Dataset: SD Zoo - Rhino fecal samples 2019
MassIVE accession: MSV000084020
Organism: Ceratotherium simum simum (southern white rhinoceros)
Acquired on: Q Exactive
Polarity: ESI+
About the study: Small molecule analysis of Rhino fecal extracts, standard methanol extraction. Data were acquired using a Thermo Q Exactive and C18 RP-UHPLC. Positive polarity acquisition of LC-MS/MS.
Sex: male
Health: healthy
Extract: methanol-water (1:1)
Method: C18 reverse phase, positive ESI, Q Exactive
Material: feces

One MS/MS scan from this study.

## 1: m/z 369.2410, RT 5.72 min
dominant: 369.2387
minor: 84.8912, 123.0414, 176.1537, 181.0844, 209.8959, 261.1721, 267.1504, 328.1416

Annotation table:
1 (369.2410): Unassigned.
